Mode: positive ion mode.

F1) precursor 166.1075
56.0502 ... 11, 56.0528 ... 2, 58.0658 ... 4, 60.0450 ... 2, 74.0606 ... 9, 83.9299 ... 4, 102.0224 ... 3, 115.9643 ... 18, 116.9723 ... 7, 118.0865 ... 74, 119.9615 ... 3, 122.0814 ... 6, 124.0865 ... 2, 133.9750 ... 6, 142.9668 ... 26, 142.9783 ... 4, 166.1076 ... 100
The ion is C6H16NO4+. Retention 8.6 min.
Fragment ions: 166.1076 C6H16NO4+ (precursor); 122.0814 C4H12NO3+ (loss of C2H4O); 118.0865 C5H12NO2+ (loss of CH4O2); 74.0606 C3H8NO+ (loss of C3H8O3); 58.0658 C3H8N+ (loss of C3H8O4); 56.0502 C3H6N+ (loss of C3H10O4)
Ranked candidates for C6H15NO4 [M+H]+: 2-hydroxy-N,N-bis(2-hydroxyethyl)ethanamine oxide, [O-][N+](CCO)(CCO)CCO, p=0.48; not listed, p=0.52

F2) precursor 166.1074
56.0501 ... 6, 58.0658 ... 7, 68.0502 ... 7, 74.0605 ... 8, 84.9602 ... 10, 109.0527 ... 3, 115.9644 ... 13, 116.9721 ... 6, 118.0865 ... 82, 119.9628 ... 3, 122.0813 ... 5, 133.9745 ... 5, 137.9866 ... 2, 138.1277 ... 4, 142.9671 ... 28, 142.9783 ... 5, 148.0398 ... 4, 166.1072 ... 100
The ion is C6H16NO4+. Retention 8.5 min.
Fragment ions: 166.1072 C6H16NO4+ (precursor); 122.0813 C4H12NO3+ (loss of C2H4O); 118.0865 C5H12NO2+ (loss of CH4O2); 74.0605 C3H8NO+ (loss of C3H8O3); 68.0502 C4H6N+ (loss of C2H10O4); 58.0658 C3H8N+ (loss of C3H8O4); 56.0501 C3H6N+ (loss of C3H10O4)
Ranked candidates for C6H15NO4 [M+H]+: 2-hydroxy-N,N-bis(2-hydroxyethyl)ethanamine oxide, [O-][N+](CCO)(CCO)CCO, p=0.48; not listed, p=0.52

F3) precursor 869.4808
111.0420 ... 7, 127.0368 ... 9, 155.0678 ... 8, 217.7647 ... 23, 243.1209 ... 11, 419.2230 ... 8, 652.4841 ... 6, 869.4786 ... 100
Not annotated. Retention 10.5 min.

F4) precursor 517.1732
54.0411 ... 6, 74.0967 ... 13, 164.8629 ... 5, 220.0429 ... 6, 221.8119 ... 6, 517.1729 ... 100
No confident match or formula. Retention 9.4 min.

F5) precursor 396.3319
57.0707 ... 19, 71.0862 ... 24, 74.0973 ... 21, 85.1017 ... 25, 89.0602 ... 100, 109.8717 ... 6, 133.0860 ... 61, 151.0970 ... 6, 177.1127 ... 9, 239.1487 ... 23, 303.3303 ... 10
The ion is C20H46NO6+. Likely class: Organooxygen compounds. Retention 9.8 min.
Fragment ions: 239.1487 C10H23O6+ (loss of C10H23N); 177.1127 C8H17O4+; 151.0970 C6H15O4+; 133.0860 C6H13O3+; 89.0602 C4H9O2+; 85.1017 C6H13+; 71.0862 C5H11+; 57.0707 C4H9+

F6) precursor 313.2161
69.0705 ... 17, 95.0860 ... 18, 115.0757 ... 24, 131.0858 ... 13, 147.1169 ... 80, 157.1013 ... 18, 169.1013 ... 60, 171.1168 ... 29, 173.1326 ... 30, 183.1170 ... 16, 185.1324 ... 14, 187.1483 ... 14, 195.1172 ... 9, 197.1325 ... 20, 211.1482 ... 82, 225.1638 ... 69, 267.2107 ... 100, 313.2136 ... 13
The ion is C21H29O2+. Retention 10.5 min.
Fragment ions: 313.2136 C21H29O2+ (precursor); 267.2107 C20H27+ (loss of CH2O2); 225.1638 C17H21+ (loss of C4H8O2); 211.1482 C16H19+ (loss of C5H10O2); 197.1325 C15H17+ (loss of C6H12O2); 195.1172 C15H15+ (loss of C6H14O2); 187.1483 C14H19+ (loss of C7H10O2); 185.1324 C14H17+ (loss of C7H12O2); 183.1170 C14H15+ (loss of C7H14O2); 173.1326 C13H17+ (loss of C8H12O2); 171.1168 C13H15+ (loss of C8H14O2); 169.1013 C13H13+ (loss of C8H16O2); 157.1013 C12H13+ (loss of C9H16O2); 147.1169 C11H15+ (loss of C10H14O2); 131.0858 C10H11+ (loss of C11H18O2); 115.0757 C6H11O2+ (loss of C15H18); 95.0860 C7H11+; 69.0705 C5H9+

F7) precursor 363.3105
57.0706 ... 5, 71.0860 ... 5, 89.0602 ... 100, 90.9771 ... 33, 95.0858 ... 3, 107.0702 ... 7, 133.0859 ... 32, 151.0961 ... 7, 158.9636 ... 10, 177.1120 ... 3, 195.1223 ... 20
Likely formula C20H42O5 ([M+H]+, ion C20H43O5+). Likely class: Organooxygen compounds. Retention 10.4 min.
Fragment ions: 195.1223 C8H19O5+ (loss of C12H24); 151.0961 C6H15O4+; 107.0702 C4H11O3+; 71.0860 C5H11+; 57.0706 C4H9+
Ranked candidates for C20H42O5 [M+H]+: 3,6,9,12-Tetraoxatetracosan-1-ol, CCCCCCCCCCCCOCCOCCOCCOCCO, p=0.30; 2-[2-[2-[2-(3-methylundecoxy)ethoxy]ethoxy]ethoxy]ethanol, CCCCCCCCC(C)CCOCCOCCOCCOCCO, p=0.03; 2-[2-[2-(2-dodecan-2-yloxyethoxy)ethoxy]ethoxy]ethanol, CCCCCCCCCCC(C)OCCOCCOCCOCCO, p=0.03; not listed, p=0.64

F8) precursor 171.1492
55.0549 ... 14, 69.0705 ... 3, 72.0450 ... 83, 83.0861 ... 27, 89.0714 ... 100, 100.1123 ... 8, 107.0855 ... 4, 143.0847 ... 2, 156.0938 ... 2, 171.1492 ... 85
Likely formula C9H18N2O ([M+H]+, ion C9H19N2O+). Retention 10.3 min.
Fragment ions: 171.1492 C9H19N2O+ (precursor); 100.1123 C6H14N+ (loss of C3H5NO); 89.0714 C3H9N2O+ (loss of C6H10); 83.0861 C6H11+ (loss of C3H8N2O); 72.0450 C3H6NO+ (loss of C6H13N); 55.0549 C4H7+ (loss of C5H12N2O)
Ranked candidates for C9H18N2O [M+H]+: 3-Cyclohexyl-1,1-dimethylurea, CN(C)C(=O)NC1CCCCC1, p=0.14; not listed, p=0.86

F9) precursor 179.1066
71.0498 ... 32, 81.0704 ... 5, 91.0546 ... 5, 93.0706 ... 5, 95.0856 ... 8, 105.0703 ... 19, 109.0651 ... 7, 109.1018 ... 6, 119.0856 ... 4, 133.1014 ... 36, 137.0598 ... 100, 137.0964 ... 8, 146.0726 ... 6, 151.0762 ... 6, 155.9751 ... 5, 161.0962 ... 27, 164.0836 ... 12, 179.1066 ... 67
The ion is C11H15O2+. Retention 10.0 min.
Fragment ions: 179.1066 C11H15O2+ (precursor); 164.0836 C10H12O2+•; 161.0962 C11H13O+ (loss of H2O); 151.0762 C9H11O2+ (loss of C2H4); 137.0964 C9H13O+ (loss of C2H2O); 137.0598 C8H9O2+ (loss of C3H6); 133.1014 C10H13+ (loss of CH2O2); 119.0856 C9H11+ (loss of C2H4O2); 109.1018 C8H13+ (loss of C3H2O2); 109.0651 C7H9O+ (loss of C4H6O); 105.0703 C8H9+ (loss of C3H6O2); 95.0856 C7H11+ (loss of C4H4O2); 93.0706 C7H9+ (loss of C4H6O2); 91.0546 C7H7+ (loss of C4H8O2); 81.0704 C6H9+ (loss of C5H6O2); 71.0498 C4H7O+ (loss of C7H8O)

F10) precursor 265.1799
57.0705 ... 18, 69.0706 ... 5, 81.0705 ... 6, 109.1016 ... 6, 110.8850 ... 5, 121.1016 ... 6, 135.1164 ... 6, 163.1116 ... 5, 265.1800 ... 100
The ion is C16H25O3+. Retention 9.4 min.
Fragment ions: 265.1800 C16H25O3+ (precursor); 163.1116 C11H15O+ (loss of C5H10O2); 135.1164 C10H15+ (loss of C6H10O3); 121.1016 C9H13+ (loss of C7H12O3); 109.1016 C8H13+ (loss of C8H12O3); 81.0705 C6H9+ (loss of C10H16O3); 69.0706 C5H9+ (loss of C11H16O3); 57.0705 C4H9+
Ranked candidates for C16H24O3 [M+H]+: 2-(3,5-ditert-butyl-4-hydroxyphenyl)acetic acid, CC(C)(C)c1cc(CC(=O)O)cc(C(C)(C)C)c1O, p=0.14; not listed, p=0.86

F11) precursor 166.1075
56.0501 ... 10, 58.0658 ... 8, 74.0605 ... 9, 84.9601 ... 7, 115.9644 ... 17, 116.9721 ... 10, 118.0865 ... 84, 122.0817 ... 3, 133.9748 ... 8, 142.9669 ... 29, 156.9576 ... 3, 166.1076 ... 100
The ion is C6H16NO4+. Retention 9.1 min.
Fragment ions: 166.1076 C6H16NO4+ (precursor); 122.0817 C4H12NO3+ (loss of C2H4O); 118.0865 C5H12NO2+ (loss of CH4O2); 74.0605 C3H8NO+ (loss of C3H8O3); 58.0658 C3H8N+ (loss of C3H8O4); 56.0501 C3H6N+ (loss of C3H10O4)
Ranked candidates for C6H15NO4 [M+H]+: 2-hydroxy-N,N-bis(2-hydroxyethyl)ethanamine oxide, [O-][N+](CCO)(CCO)CCO, p=0.48; not listed, p=0.52

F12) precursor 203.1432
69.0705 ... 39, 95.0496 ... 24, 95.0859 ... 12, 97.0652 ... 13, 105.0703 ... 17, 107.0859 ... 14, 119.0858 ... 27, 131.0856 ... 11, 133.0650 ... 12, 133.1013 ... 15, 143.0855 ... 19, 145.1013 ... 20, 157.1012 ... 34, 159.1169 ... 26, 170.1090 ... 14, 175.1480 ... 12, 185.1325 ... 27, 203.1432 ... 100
The ion is C14H19O+. Retention 9.7 min.
Fragment ions: 203.1432 C14H19O+ (precursor); 185.1325 C14H17+ (loss of H2O); 175.1480 C13H19+ (loss of CO); 170.1090 C13H14+•; 159.1169 C12H15+ (loss of C2H4O); 157.1012 C12H13+ (loss of C2H6O); 145.1013 C11H13+ (loss of C3H6O); 143.0855 C11H11+ (loss of C3H8O); 133.1013 C10H13+ (loss of C4H6O); 133.0650 C9H9O+ (loss of C5H10); 131.0856 C10H11+ (loss of C4H8O); 119.0858 C9H11+ (loss of C5H8O); 107.0859 C8H11+ (loss of C6H8O); 105.0703 C8H9+ (loss of C6H10O); 97.0652 C6H9O+ (loss of C8H10); 95.0859 C7H11+ (loss of C7H8O); 95.0496 C6H7O+ (loss of C8H12); 69.0705 C5H9+ (loss of C9H10O)

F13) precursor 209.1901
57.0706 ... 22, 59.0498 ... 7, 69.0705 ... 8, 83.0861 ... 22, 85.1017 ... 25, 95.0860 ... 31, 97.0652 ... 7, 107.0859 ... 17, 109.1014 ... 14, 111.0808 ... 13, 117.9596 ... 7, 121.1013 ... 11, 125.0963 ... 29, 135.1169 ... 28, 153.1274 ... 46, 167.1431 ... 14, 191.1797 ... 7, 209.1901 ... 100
The ion is C14H25O+. Retention 8.8 min.
Fragment ions: 209.1901 C14H25O+ (precursor); 191.1797 C14H23+ (loss of H2O); 167.1431 C11H19O+ (loss of C3H6); 153.1274 C10H17O+ (loss of C4H8); 135.1169 C10H15+ (loss of C4H10O); 125.0963 C8H13O+ (loss of C6H12); 121.1013 C9H13+ (loss of C5H12O); 111.0808 C7H11O+ (loss of C7H14); 109.1014 C8H13+ (loss of C6H12O); 107.0859 C8H11+ (loss of C6H14O); 97.0652 C6H9O+ (loss of C8H16); 95.0860 C7H11+ (loss of C7H14O); 85.1017 C6H13+ (loss of C8H12O); 83.0861 C6H11+ (loss of C8H14O); 69.0705 C5H9+ (loss of C9H16O); 59.0498 C3H7O+ (loss of C11H18); 57.0706 C4H9+ (loss of C10H16O)
Ranked candidates for C14H26O2 [M+H-H2O]+: 2,4,7,9-Tetramethyl-5-decyne-4,7-diol, CC(C)CC(C)(O)C#CC(C)(O)CC(C)C, p=0.30; not listed, p=0.70

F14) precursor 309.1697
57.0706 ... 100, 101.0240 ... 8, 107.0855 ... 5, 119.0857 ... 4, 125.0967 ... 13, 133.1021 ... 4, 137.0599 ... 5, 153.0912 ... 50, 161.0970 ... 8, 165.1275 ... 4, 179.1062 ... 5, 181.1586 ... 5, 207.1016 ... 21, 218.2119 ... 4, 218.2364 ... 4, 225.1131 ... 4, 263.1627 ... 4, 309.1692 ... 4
The ion is C17H25O5+. Retention 9.3 min.
Fragment ions: 309.1692 C17H25O5+ (precursor); 207.1016 C12H15O3+ (loss of C5H10O2); 181.1586 C12H21O+ (loss of C5H4O4); 179.1062 C11H15O2+ (loss of C6H10O3); 165.1275 C11H17O+ (loss of C6H8O4); 161.0970 C11H13O+ (loss of C6H12O4); 153.0912 C9H13O2+ (loss of C8H12O3); 137.0599 C8H9O2+ (loss of C9H16O3); 125.0967 C8H13O+ (loss of C9H12O4); 107.0855 C8H11+; 101.0240 C4H5O3+; 57.0706 C4H9+

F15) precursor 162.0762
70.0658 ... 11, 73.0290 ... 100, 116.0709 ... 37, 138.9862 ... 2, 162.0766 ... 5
The ion is C6H12NO4+. Retention 9.5 min.
Fragment ions: 162.0766 C6H12NO4+ (precursor); 116.0709 C5H10NO2+ (loss of CH2O2); 73.0290 C3H5O2+ (loss of C3H7NO2); 70.0658 C4H8N+ (loss of C2H4O4)

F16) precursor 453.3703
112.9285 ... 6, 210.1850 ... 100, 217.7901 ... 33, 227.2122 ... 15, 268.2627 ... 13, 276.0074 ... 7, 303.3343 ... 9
Not annotated. Retention 9.0 min.

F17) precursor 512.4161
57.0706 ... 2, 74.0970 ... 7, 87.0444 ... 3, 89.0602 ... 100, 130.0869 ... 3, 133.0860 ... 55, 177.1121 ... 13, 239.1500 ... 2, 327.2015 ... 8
Likely formula C26H54O8 ([M+NH4]+, ion C26H58NO8+). Likely class: Organooxygen compounds. Retention 10.4 min.
Fragment ions: 327.2015 C14H31O8+ (loss of C12H27N); 177.1121 C8H17O4+; 133.0860 C6H13O3+; 89.0602 C4H9O2+
Ranked candidates for C26H54O8 [M+NH4]+: Dodecylheptaglycol, CCCCCCCCCCCCOCCOCCOCCOCCOCCOCCOCCO, p=0.32; CCCCCCCCCCC(C)OCCOCCOCCOCCOCCOCCOCCO (in silico), p=0.04; not listed, p=0.64

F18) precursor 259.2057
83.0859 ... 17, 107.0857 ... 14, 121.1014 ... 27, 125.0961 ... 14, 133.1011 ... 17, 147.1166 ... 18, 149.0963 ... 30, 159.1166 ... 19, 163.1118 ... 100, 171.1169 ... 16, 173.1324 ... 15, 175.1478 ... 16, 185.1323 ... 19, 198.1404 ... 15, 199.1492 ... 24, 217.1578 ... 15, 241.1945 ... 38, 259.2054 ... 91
The ion is C18H27O+. Retention 10.3 min.
Fragment ions: 259.2054 C18H27O+ (precursor); 199.1492 C15H19+ (loss of C3H8O); 198.1404 C15H18+•; 185.1323 C14H17+ (loss of C4H10O); 175.1478 C13H19+ (loss of C5H8O); 173.1324 C13H17+ (loss of C5H10O); 171.1169 C13H15+ (loss of C5H12O); 163.1118 C11H15O+ (loss of C7H12); 159.1166 C12H15+ (loss of C6H12O); 149.0963 C10H13O+ (loss of C8H14); 147.1166 C11H15+ (loss of C7H12O); 133.1011 C10H13+ (loss of C8H14O); 125.0961 C8H13O+ (loss of C10H14); 121.1014 C9H13+ (loss of C9H14O); 107.0857 C8H11+ (loss of C10H16O); 83.0859 C6H11+ (loss of C12H16O)

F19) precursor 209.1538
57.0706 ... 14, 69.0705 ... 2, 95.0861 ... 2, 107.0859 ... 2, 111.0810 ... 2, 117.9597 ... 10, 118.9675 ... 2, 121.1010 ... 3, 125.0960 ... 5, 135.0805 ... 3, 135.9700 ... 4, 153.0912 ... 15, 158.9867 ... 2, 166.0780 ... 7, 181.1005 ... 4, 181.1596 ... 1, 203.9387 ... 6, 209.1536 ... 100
The ion is C13H21O2+. Retention 9.0 min.
Fragment ions: 209.1536 C13H21O2+ (precursor); 181.1596 C12H21O+ (loss of CO); 153.0912 C9H13O2+ (loss of C4H8); 135.0805 C9H11O+ (loss of C4H10O); 125.0960 C8H13O+ (loss of C5H8O); 121.1010 C9H13+ (loss of C4H8O2); 111.0810 C7H11O+ (loss of C6H10O); 107.0859 C8H11+ (loss of C5H10O2); 95.0861 C7H11+ (loss of C6H10O2); 69.0705 C5H9+ (loss of C8H12O2); 57.0706 C4H9+ (loss of C9H12O2)

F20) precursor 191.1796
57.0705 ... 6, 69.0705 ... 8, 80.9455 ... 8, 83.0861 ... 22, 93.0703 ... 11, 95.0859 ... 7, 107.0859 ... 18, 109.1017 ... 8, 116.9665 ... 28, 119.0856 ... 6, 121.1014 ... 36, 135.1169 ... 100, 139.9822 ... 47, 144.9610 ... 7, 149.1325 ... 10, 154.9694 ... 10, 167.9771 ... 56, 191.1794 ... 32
The ion is C14H23+. Retention 8.7 min.
Fragment ions: 191.1794 C14H23+ (precursor); 149.1325 C11H17+ (loss of C3H6); 135.1169 C10H15+ (loss of C4H8); 121.1014 C9H13+ (loss of C5H10); 119.0856 C9H11+ (loss of C5H12); 109.1017 C8H13+ (loss of C6H10); 107.0859 C8H11+ (loss of C6H12); 95.0859 C7H11+ (loss of C7H12); 93.0703 C7H9+ (loss of C7H14); 83.0861 C6H11+ (loss of C8H12); 69.0705 C5H9+ (loss of C9H14); 57.0705 C4H9+ (loss of C10H14)

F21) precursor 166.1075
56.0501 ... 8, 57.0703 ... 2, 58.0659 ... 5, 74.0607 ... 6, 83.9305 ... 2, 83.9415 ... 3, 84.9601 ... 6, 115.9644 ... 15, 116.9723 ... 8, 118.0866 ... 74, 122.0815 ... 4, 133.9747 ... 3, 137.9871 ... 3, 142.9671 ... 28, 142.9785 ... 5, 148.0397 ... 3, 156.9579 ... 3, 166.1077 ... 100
The ion is C6H16NO4+. Retention 8.7 min.
Fragment ions: 166.1077 C6H16NO4+ (precursor); 122.0815 C4H12NO3+ (loss of C2H4O); 118.0866 C5H12NO2+ (loss of CH4O2); 74.0607 C3H8NO+ (loss of C3H8O3); 58.0659 C3H8N+ (loss of C3H8O4); 56.0501 C3H6N+ (loss of C3H10O4)
Ranked candidates for C6H15NO4 [M+H]+: 2-hydroxy-N,N-bis(2-hydroxyethyl)ethanamine oxide, [O-][N+](CCO)(CCO)CCO, p=0.48; not listed, p=0.52

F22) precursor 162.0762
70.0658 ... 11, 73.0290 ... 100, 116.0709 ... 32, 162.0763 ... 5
The ion is C6H12NO4+. Retention 9.6 min.
Fragment ions: 162.0763 C6H12NO4+ (precursor); 116.0709 C5H10NO2+ (loss of CH2O2); 73.0290 C3H5O2+ (loss of C3H7NO2); 70.0658 C4H8N+ (loss of C2H4O4)

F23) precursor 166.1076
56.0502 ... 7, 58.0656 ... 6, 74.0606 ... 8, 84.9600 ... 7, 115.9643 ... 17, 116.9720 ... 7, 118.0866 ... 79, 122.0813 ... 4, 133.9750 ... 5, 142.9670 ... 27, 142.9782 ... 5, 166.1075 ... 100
The ion is C6H16NO4+. Retention 8.9 min.
Fragment ions: 166.1075 C6H16NO4+ (precursor); 122.0813 C4H12NO3+ (loss of C2H4O); 118.0866 C5H12NO2+ (loss of CH4O2); 74.0606 C3H8NO+ (loss of C3H8O3); 58.0656 C3H8N+ (loss of C3H8O4); 56.0502 C3H6N+ (loss of C3H10O4)
Ranked candidates for C6H15NO4 [M+H]+: 2-hydroxy-N,N-bis(2-hydroxyethyl)ethanamine oxide, [O-][N+](CCO)(CCO)CCO, p=0.48; not listed, p=0.52

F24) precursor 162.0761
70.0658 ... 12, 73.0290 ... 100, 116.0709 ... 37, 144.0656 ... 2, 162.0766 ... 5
The ion is C6H12NO4+. Retention 10.1 min.
Fragment ions: 162.0766 C6H12NO4+ (precursor); 116.0709 C5H10NO2+ (loss of CH2O2); 73.0290 C3H5O2+ (loss of C3H7NO2); 70.0658 C4H8N+ (loss of C2H4O4)

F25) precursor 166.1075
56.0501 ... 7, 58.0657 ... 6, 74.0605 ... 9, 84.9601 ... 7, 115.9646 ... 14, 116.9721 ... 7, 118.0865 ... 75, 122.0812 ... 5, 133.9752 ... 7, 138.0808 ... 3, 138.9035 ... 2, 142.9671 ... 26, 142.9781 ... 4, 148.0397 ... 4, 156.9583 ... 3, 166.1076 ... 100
The ion is C6H16NO4+. Retention 9.0 min.
Fragment ions: 166.1076 C6H16NO4+ (precursor); 122.0812 C4H12NO3+ (loss of C2H4O); 118.0865 C5H12NO2+ (loss of CH4O2); 74.0605 C3H8NO+ (loss of C3H8O3); 58.0657 C3H8N+ (loss of C3H8O4); 56.0501 C3H6N+ (loss of C3H10O4)
Ranked candidates for C6H15NO4 [M+H]+: 2-hydroxy-N,N-bis(2-hydroxyethyl)ethanamine oxide, [O-][N+](CCO)(CCO)CCO, p=0.48; not listed, p=0.52

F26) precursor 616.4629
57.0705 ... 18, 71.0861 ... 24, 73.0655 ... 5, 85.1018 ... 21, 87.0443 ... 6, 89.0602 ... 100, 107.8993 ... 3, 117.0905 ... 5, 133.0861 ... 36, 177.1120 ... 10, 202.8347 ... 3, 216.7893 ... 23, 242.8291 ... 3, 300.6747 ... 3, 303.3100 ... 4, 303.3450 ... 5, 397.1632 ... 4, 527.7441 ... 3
Likely formula C30H62O11 ([M+NH4]+, ion C30H66NO11+). Retention 9.9 min.
Fragment ions: 177.1120 C8H17O4+; 133.0861 C6H13O3+; 117.0905 C6H13O2+; 89.0602 C4H9O2+; 87.0443 C4H7O2+; 85.1018 C6H13+; 73.0655 C4H9O+; 71.0861 C5H11+; 57.0705 C4H9+
Ranked candidates for C30H62O11 [M+NH4]+: CCCCCCCCCCOCCOCCOCCOCCOCCOCCOCCOCCOCCOCCO, p=0.46; not listed, p=0.54

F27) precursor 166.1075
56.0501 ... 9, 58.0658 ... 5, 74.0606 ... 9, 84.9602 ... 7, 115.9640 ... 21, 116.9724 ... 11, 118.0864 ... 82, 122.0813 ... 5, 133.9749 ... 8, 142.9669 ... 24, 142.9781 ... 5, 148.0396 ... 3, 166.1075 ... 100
The ion is C6H16NO4+. Retention 8.8 min.
Fragment ions: 166.1075 C6H16NO4+ (precursor); 122.0813 C4H12NO3+ (loss of C2H4O); 118.0864 C5H12NO2+ (loss of CH4O2); 74.0606 C3H8NO+ (loss of C3H8O3); 58.0658 C3H8N+ (loss of C3H8O4); 56.0501 C3H6N+ (loss of C3H10O4)
Ranked candidates for C6H15NO4 [M+H]+: 2-hydroxy-N,N-bis(2-hydroxyethyl)ethanamine oxide, [O-][N+](CCO)(CCO)CCO, p=0.48; not listed, p=0.52

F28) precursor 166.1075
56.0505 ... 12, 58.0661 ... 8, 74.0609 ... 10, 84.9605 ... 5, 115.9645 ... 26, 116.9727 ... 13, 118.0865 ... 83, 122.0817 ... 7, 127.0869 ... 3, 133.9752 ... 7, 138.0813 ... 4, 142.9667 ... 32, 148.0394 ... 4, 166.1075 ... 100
The ion is C6H16NO4+. Retention 9.5 min.
Fragment ions: 166.1075 C6H16NO4+ (precursor); 122.0817 C4H12NO3+ (loss of C2H4O); 118.0865 C5H12NO2+ (loss of CH4O2); 74.0609 C3H8NO+ (loss of C3H8O3); 58.0661 C3H8N+ (loss of C3H8O4); 56.0505 C3H6N+ (loss of C3H10O4)
Ranked candidates for C6H15NO4 [M+H]+: 2-hydroxy-N,N-bis(2-hydroxyethyl)ethanamine oxide, [O-][N+](CCO)(CCO)CCO, p=0.48; not listed, p=0.52

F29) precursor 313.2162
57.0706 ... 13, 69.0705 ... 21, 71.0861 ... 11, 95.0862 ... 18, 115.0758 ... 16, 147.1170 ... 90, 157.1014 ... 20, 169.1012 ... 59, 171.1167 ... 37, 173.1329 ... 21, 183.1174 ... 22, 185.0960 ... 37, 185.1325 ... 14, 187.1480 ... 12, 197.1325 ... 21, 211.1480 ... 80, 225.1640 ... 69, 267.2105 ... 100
The ion is C21H29O2+. Likely class: Prenol lipids. Retention 9.7 min.
Fragment ions: 267.2105 C20H27+ (loss of CH2O2); 225.1640 C17H21+ (loss of C4H8O2); 211.1480 C16H19+ (loss of C5H10O2); 197.1325 C15H17+ (loss of C6H12O2); 187.1480 C14H19+ (loss of C7H10O2); 185.1325 C14H17+ (loss of C7H12O2); 185.0960 C13H13O+ (loss of C8H16O); 183.1174 C14H15+ (loss of C7H14O2); 173.1329 C13H17+ (loss of C8H12O2); 171.1167 C13H15+ (loss of C8H14O2); 169.1012 C13H13+ (loss of C8H16O2); 157.1014 C12H13+ (loss of C9H16O2); 147.1170 C11H15+ (loss of C10H14O2); 115.0758 C6H11O2+ (loss of C15H18); 95.0862 C7H11+; 71.0861 C5H11+; 69.0705 C5H9+; 57.0706 C4H9+

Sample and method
Instrument: Q Exactive HF
Run type: blank
Project: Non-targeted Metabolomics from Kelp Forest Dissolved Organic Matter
